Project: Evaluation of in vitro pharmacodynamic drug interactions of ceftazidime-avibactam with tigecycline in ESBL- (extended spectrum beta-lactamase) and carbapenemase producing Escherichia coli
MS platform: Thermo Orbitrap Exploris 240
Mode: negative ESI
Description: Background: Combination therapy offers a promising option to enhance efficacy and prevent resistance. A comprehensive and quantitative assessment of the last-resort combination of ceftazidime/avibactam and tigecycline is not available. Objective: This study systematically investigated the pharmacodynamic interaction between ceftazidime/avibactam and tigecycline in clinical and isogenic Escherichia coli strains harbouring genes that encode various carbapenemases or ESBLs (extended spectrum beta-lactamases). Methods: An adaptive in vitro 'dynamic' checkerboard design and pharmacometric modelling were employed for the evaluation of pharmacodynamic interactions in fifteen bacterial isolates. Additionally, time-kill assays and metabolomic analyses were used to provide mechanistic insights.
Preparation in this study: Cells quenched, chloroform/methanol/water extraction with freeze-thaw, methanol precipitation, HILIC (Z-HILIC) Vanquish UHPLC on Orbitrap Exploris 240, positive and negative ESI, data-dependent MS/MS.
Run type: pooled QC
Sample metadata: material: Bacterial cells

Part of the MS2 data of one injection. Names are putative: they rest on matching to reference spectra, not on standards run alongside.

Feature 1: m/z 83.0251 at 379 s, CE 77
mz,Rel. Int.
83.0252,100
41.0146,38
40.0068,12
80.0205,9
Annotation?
Ion formula C3H3N2O-; adduct and structure open.
Possible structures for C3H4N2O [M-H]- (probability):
1,3-Dihydroimidazol-2-one, O=c1[nH]cc[nH]1 28%
Cyanoacetamide, N#CCC(N)=O 5%
4H-1,3-oxazol-5-imine, N=C1CN=CO1 5%
not listed 62%

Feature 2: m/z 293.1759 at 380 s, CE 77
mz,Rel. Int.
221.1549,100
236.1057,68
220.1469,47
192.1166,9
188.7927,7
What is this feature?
The ion is best explained as C17H25O4-.
Fragment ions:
236.1057 C13H16O4-•
221.1549 C14H21O2- (loss of C3H4O2)
220.1469 C14H20O2-•

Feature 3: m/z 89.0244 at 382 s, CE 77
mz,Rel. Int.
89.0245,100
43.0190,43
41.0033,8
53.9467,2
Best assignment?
Ion formula C3H5O3-; adduct and structure open.
Fragment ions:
89.0245 precursor
43.0190 C2H3O- (loss of CH2O2)
41.0033 C2HO- (loss of CH4O2)

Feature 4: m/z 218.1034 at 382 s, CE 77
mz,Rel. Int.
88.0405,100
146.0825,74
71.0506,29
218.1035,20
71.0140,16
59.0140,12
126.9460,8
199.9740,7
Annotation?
[M-H]-, C9H17NO5, CC(C)(CO)C(O)C(=O)NCCC(=O)O, pantothenic acid [level 2]. (Organic oxygen compounds > Organooxygen compounds).
Fragment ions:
218.1035 precursor
146.0825 C6H12NO3- (piece *NC(=O)C(O)C(C)(C)CO)
88.0405 C3H6NO2-
71.0506 C4H7O- (piece *C(C)(C)CO)
71.0140 C3H3O2-
59.0140 C2H3O2- acetate or sugar cross-ring ion

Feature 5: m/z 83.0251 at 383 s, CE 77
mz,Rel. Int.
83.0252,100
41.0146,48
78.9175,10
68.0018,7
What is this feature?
C3H3N2O-; most likely C3H4N2O as [M-H]-. No structure assigned.
Possible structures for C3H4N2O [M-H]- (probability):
N-cyanoacetamide, CC(=O)NC#N 11%
not listed 89%
Fragment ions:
83.0252 precursor
68.0018 C2N2O-•
